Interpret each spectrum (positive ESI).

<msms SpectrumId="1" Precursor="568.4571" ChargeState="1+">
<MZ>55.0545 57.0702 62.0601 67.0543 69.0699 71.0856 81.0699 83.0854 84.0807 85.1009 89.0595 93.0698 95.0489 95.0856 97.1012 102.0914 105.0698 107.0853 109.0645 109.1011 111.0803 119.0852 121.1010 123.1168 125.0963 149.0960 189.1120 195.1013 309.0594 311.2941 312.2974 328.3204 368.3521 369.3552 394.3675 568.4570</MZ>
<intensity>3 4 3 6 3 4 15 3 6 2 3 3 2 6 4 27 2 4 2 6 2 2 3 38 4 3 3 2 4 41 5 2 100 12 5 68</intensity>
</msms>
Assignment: C33H62NO6+; most likely C33H61NO6 as [M+H]+. No structure assigned. Confidence 0.94. RT = 479 s.
Structure candidates for C33H61NO6 [M+H]+, most likely first: CCCCCCCCCCCCCCCCCC(=O)OCCN1C(C)(C)CC(OC(=O)CCC(=O)O)CC1(C)C (in silico) 0.22; none of these 0.78
Peak formulas, by exact mass: 67.0543 C5H7+; 81.0699 C6H9+; 84.0807 C5H10N+; 95.0856 C7H11+; 102.0914 C5H12NO+; 109.1011 C8H13+; 123.1168 C9H15+; 311.2941 C20H39O2+; 368.3521 C23H46NO2+; 394.3675 C25H48NO2+; 568.4570 precursor

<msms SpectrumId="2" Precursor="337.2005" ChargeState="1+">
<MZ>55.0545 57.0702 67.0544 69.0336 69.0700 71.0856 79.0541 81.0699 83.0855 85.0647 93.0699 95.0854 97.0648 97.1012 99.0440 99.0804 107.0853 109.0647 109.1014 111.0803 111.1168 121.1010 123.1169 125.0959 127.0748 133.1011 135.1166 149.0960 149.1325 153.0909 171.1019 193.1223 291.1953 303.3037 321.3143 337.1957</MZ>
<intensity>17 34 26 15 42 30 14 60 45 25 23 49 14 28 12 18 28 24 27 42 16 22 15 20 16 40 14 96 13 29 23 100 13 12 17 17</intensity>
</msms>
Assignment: Tentative composition C19H29O5+. Confidence 0.78. RT = 459 s.
Peak formulas, by exact mass: 55.0545 C4H7+; 57.0702 C4H9+; 67.0544 C5H7+; 69.0336 C4H5O+; 69.0700 C5H9+; 71.0856 C5H11+; 79.0541 C6H7+; 81.0699 C6H9+; 83.0855 C6H11+; 85.0647 C5H9O+; 93.0699 C7H9+; 95.0854 C7H11+; 97.0648 C6H9O+; 97.1012 C7H13+; 99.0440 C5H7O2+; 99.0804 C6H11O+; 107.0853 C8H11+; 109.0647 C7H9O+; 109.1014 C8H13+; 111.0803 C7H11O+; 111.1168 C8H15+; 123.1169 C9H15+; 127.0748 C7H11O2+; 133.1011 C10H13+; 135.1166 C10H15+; 149.0960 C10H13O+; 149.1325 C11H17+; 153.0909 C9H13O2+; 171.1019 C9H15O3+; 193.1223 C12H17O2+; 291.1953 C18H27O3+ (loss of CH2O2)

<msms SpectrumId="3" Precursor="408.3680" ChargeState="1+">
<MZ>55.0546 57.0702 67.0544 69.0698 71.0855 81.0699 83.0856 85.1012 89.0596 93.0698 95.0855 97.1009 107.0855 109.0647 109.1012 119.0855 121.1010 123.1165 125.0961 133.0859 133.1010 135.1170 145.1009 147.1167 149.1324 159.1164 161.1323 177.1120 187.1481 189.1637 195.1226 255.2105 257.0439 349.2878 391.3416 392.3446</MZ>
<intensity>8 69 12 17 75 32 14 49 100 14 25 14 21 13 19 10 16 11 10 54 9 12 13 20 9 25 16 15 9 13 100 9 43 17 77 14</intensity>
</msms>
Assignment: C22H50NO5+; most likely C22H46O5 as [M+NH4]+. No structure assigned. Confidence 0.96. RT = 460 s.
Structure candidates for C22H46O5 [M+NH4]+, most likely first: 2-[2-[2-(2-tetradecoxyethoxy)ethoxy]ethoxy]ethanol, CCCCCCCCCCCCCCOCCOCCOCCOCCO 0.43; none of these 0.57
Peak formulas, by exact mass: 55.0546 C4H7+; 57.0702 C4H9+; 67.0544 C5H7+; 69.0698 C5H9+; 71.0855 C5H11+; 81.0699 C6H9+; 83.0856 C6H11+; 85.1012 C6H13+; 93.0698 C7H9+; 95.0855 C7H11+; 97.1009 C7H13+; 107.0855 C8H11+; 109.0647 C7H9O+; 109.1012 C8H13+; 119.0855 C9H11+; 123.1165 C9H15+; 133.1010 C10H13+; 135.1170 C10H15+; 145.1009 C11H13+; 147.1167 C11H15+; 149.1324 C11H17+; 159.1164 C12H15+; 161.1323 C12H17+; 187.1481 C14H19+; 189.1637 C14H21+; 195.1226 C8H19O5+; 391.3416 C22H47O5+ (loss of NH3)

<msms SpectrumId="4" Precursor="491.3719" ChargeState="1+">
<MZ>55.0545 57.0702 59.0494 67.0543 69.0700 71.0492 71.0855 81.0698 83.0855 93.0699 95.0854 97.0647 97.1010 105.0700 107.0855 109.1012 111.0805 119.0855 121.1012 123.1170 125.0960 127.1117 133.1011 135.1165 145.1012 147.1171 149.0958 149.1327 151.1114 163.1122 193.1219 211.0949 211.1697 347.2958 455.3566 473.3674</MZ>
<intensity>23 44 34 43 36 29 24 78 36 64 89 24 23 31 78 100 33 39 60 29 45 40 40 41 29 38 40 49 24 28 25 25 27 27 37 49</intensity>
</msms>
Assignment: Composition C30H51O5+; not identified further. Confidence 1.00. RT = 475 s.
Peak formulas, by exact mass: 55.0545 C4H7+; 57.0702 C4H9+; 59.0494 C3H7O+; 67.0543 C5H7+; 69.0700 C5H9+; 71.0492 C4H7O+; 71.0855 C5H11+; 81.0698 C6H9+; 83.0855 C6H11+; 93.0699 C7H9+; 95.0854 C7H11+; 97.0647 C6H9O+; 97.1010 C7H13+; 105.0700 C8H9+; 107.0855 C8H11+; 109.1012 C8H13+; 111.0805 C7H11O+; 119.0855 C9H11+; 123.1170 C9H15+; 127.1117 C8H15O+; 133.1011 C10H13+; 135.1165 C10H15+; 145.1012 C11H13+; 147.1171 C11H15+; 149.0958 C10H13O+; 149.1327 C11H17+; 151.1114 C10H15O+; 163.1122 C11H15O+; 193.1219 C12H17O2+; 211.1697 C13H23O2+

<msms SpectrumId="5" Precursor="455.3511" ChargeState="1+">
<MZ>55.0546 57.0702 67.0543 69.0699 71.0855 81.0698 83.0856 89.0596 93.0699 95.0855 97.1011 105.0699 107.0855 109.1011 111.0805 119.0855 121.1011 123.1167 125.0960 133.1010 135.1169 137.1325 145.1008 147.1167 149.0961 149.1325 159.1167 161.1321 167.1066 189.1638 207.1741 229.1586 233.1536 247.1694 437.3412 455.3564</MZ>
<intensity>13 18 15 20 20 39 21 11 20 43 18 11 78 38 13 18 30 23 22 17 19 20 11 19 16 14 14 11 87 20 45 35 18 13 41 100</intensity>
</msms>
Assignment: Formula C30H46O3 ([M+H]+), rings plus double bonds: 8. No structure assigned. RT = 455 s.
Peak formulas, by exact mass: 55.0546 C4H7+; 57.0702 C4H9+; 67.0543 C5H7+; 69.0699 C5H9+; 71.0855 C5H11+; 81.0698 C6H9+; 83.0856 C6H11+; 93.0699 C7H9+; 95.0855 C7H11+; 97.1011 C7H13+; 105.0699 C8H9+; 107.0855 C8H11+; 109.1011 C8H13+; 111.0805 C7H11O+; 119.0855 C9H11+; 123.1167 C9H15+; 133.1010 C10H13+; 135.1169 C10H15+; 137.1325 C10H17+; 145.1008 C11H13+; 147.1167 C11H15+; 149.0961 C10H13O+; 149.1325 C11H17+; 159.1167 C12H15+; 161.1321 C12H17+; 167.1066 C10H15O2+; 189.1638 C14H21+; 207.1741 C14H23O+; 229.1586 C16H21O+; 233.1536 C15H21O2+; 247.1694 C16H23O2+; 437.3412 C30H45O2+ (loss of H2O); 455.3564 precursor

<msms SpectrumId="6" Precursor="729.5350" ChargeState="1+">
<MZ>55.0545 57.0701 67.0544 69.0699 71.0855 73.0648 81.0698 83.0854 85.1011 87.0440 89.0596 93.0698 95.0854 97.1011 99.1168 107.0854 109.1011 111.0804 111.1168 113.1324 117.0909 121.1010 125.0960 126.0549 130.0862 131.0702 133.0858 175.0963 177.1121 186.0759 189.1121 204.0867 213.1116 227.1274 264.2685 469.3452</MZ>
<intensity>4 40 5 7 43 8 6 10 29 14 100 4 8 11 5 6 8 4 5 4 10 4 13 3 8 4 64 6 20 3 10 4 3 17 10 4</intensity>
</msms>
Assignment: C37H77O13+; most likely C37H76O13 as [M+H]+. No structure assigned. Confidence 0.95. RT = 433 s.
Structure candidates for C37H76O13 [M+H]+, most likely first: CCCCCCCCCCCCCOCCOCCOCCOCCOCCOCCOCCOCCOCCOCCOCCOCCO 0.30; CC(C)CCCCCCCCCCOCCOCCOCCOCCOCCOCCOCCOCCOCCOCCOCCOCCO 0.04; none of these 0.66
Peak formulas, by exact mass: 57.0701 C4H9+; 67.0544 C5H7+; 69.0699 C5H9+; 71.0855 C5H11+; 73.0648 C4H9O+; 81.0698 C6H9+; 83.0854 C6H11+; 85.1011 C6H13+; 87.0440 C4H7O2+; 89.0596 C4H9O2+; 93.0698 C7H9+; 95.0854 C7H11+; 97.1011 C7H13+; 99.1168 C7H15+; 107.0854 C8H11+; 109.1011 C8H13+; 111.1168 C8H15+; 113.1324 C8H17+; 117.0909 C6H13O2+; 131.0702 C6H11O3+; 133.0858 C6H13O3+; 175.0963 C8H15O4+; 177.1121 C8H17O4+; 189.1121 C9H17O4+; 227.1274 C12H19O4+

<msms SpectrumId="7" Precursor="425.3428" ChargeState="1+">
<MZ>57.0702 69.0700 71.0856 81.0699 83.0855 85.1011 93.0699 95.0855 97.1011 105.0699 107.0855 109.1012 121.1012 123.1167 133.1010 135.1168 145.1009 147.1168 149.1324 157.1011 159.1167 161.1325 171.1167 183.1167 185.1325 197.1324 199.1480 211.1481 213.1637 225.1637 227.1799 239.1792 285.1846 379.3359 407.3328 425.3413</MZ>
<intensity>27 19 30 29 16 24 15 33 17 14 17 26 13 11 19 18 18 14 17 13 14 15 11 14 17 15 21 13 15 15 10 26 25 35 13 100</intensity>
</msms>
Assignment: Composition C29H45O2+; not identified further. Confidence 0.93. RT = 477 s.
Peak formulas, by exact mass: 57.0702 C4H9+; 69.0700 C5H9+; 71.0856 C5H11+; 81.0699 C6H9+; 83.0855 C6H11+; 85.1011 C6H13+; 93.0699 C7H9+; 95.0855 C7H11+; 97.1011 C7H13+; 105.0699 C8H9+; 107.0855 C8H11+; 109.1012 C8H13+; 123.1167 C9H15+; 133.1010 C10H13+; 135.1168 C10H15+; 145.1009 C11H13+; 147.1168 C11H15+; 149.1324 C11H17+; 157.1011 C12H13+; 159.1167 C12H15+; 161.1325 C12H17+; 171.1167 C13H15+; 183.1167 C14H15+; 185.1325 C14H17+; 197.1324 C15H17+; 199.1480 C15H19+; 211.1481 C16H19+; 213.1637 C16H21+; 225.1637 C17H21+; 227.1799 C17H23+; 239.1792 C18H23+; 285.1846 C19H25O2+; 379.3359 C28H43+ (loss of CH2O2); 425.3413 precursor

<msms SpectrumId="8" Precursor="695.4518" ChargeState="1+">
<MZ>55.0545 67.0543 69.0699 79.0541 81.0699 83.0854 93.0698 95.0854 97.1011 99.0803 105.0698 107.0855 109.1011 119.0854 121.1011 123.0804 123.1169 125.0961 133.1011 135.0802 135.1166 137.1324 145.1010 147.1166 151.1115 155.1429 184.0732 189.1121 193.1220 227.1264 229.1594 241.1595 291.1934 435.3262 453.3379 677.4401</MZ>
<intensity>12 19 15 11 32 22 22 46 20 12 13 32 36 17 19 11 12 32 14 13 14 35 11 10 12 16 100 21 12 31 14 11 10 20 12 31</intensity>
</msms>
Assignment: Formula C42H62O8 ([M+H]+), rings plus double bonds: 12. No structure assigned. RT = 457 s.
Peak formulas, by exact mass: 55.0545 C4H7+; 67.0543 C5H7+; 69.0699 C5H9+; 79.0541 C6H7+; 81.0699 C6H9+; 83.0854 C6H11+; 93.0698 C7H9+; 95.0854 C7H11+; 97.1011 C7H13+; 99.0803 C6H11O+; 105.0698 C8H9+; 107.0855 C8H11+; 109.1011 C8H13+; 119.0854 C9H11+; 123.0804 C8H11O+; 123.1169 C9H15+; 133.1011 C10H13+; 135.0802 C9H11O+; 135.1166 C10H15+; 137.1324 C10H17+; 145.1010 C11H13+; 147.1166 C11H15+; 151.1115 C10H15O+; 155.1429 C10H19O+; 184.0732 C9H12O4+•; 189.1121 C9H17O4+; 193.1220 C12H17O2+; 229.1594 C16H21O+; 241.1595 C17H21O+; 435.3262 C30H43O2+; 677.4401 C42H61O7+ (loss of H2O)

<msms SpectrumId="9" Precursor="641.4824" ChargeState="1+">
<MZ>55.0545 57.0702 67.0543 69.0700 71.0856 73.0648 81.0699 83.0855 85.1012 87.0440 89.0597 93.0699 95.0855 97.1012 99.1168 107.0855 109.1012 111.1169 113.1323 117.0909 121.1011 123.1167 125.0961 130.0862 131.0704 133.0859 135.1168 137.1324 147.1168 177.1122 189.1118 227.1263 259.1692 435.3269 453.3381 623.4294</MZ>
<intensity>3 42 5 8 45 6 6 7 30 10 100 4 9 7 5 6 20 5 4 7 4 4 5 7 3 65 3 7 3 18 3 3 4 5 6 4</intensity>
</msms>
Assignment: C33H69O11+; most likely C33H68O11 as [M+H]+. No structure assigned. Confidence 0.96. RT = 433 s.
Structure candidates for C33H68O11 [M+H]+, most likely first: C13-Alcohol-10-ethoxylate, CCCCCCCCCCCCCOCCOCCOCCOCCOCCOCCOCCOCCOCCOCCO 0.30; CC(C)CCCCCCCCCCOCCOCCOCCOCCOCCOCCOCCOCCOCCOCCO 0.07; none of these 0.63
Peak formulas, by exact mass: 57.0702 C4H9+; 67.0543 C5H7+; 69.0700 C5H9+; 71.0856 C5H11+; 73.0648 C4H9O+; 81.0699 C6H9+; 83.0855 C6H11+; 85.1012 C6H13+; 87.0440 C4H7O2+; 89.0597 C4H9O2+; 95.0855 C7H11+; 97.1012 C7H13+; 99.1168 C7H15+; 107.0855 C8H11+; 109.1012 C8H13+; 111.1169 C8H15+; 117.0909 C6H13O2+; 133.0859 C6H13O3+; 137.1324 C10H17+; 177.1122 C8H17O4+; 259.1692 C17H23O2+

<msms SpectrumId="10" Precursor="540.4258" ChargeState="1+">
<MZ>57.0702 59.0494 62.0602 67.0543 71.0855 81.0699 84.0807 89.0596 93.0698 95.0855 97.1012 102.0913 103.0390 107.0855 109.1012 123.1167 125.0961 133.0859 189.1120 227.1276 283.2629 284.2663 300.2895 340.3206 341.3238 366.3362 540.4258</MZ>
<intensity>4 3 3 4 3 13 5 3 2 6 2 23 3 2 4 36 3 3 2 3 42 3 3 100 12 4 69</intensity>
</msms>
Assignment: C31H58NO6+; most likely C31H57NO6 as [M+H]+. No structure assigned. Confidence 0.93. RT = 441 s.
Structure candidates for C31H57NO6 [M+H]+, most likely first: CCCCCCCCCCCCCCCC(=O)OCCN1C(C)(C)CC(OC(=O)CCC(=O)O)CC1(C)C (in silico) 0.23; none of these 0.77
Peak formulas, by exact mass: 81.0699 C6H9+; 84.0807 C5H10N+; 95.0855 C7H11+; 102.0913 C5H12NO+; 123.1167 C9H15+; 283.2629 C18H35O2+; 340.3206 C21H42NO2+; 366.3362 C23H44NO2+; 540.4258 precursor

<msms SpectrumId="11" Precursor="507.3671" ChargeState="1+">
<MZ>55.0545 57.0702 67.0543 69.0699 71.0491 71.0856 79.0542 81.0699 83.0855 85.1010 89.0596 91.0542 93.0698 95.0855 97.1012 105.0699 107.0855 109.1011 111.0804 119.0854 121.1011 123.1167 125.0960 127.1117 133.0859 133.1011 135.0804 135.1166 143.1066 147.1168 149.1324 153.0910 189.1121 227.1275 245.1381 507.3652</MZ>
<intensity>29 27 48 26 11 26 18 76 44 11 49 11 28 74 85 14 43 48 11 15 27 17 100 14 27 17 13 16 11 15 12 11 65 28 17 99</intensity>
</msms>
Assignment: Composition C30H51O6+; not identified further. Confidence 0.98. RT = 433 s.
Peak formulas, by exact mass: 55.0545 C4H7+; 57.0702 C4H9+; 67.0543 C5H7+; 69.0699 C5H9+; 71.0491 C4H7O+; 71.0856 C5H11+; 79.0542 C6H7+; 81.0699 C6H9+; 83.0855 C6H11+; 85.1010 C6H13+; 91.0542 C7H7+; 93.0698 C7H9+; 95.0855 C7H11+; 97.1012 C7H13+; 105.0699 C8H9+; 107.0855 C8H11+; 109.1011 C8H13+; 111.0804 C7H11O+; 119.0854 C9H11+; 123.1167 C9H15+; 127.1117 C8H15O+; 133.1011 C10H13+; 135.0804 C9H11O+; 135.1166 C10H15+; 143.1066 C8H15O2+; 147.1168 C11H15+; 149.1324 C11H17+; 153.0910 C9H13O2+; 189.1121 C9H17O4+; 227.1275 C12H19O4+; 245.1381 C12H21O5+; 507.3652 precursor

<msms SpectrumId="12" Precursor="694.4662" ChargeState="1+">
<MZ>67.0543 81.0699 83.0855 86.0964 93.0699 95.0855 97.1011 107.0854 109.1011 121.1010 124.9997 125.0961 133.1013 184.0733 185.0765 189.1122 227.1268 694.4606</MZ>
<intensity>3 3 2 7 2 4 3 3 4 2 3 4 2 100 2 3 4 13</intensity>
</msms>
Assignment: Composition C35H69NO10P+; not identified further. Confidence 0.99. RT = 460 s.
Peak formulas, by exact mass: 86.0964 C5H12N+; 95.0855 C7H11+; 184.0733 C5H15NO4P+; 694.4606 precursor

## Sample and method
Source given for the study: built environment
Instrument: Q Exactive
Method: C18 positive ESI Q Exactive Plus
Extract: 50% ethanol
Study: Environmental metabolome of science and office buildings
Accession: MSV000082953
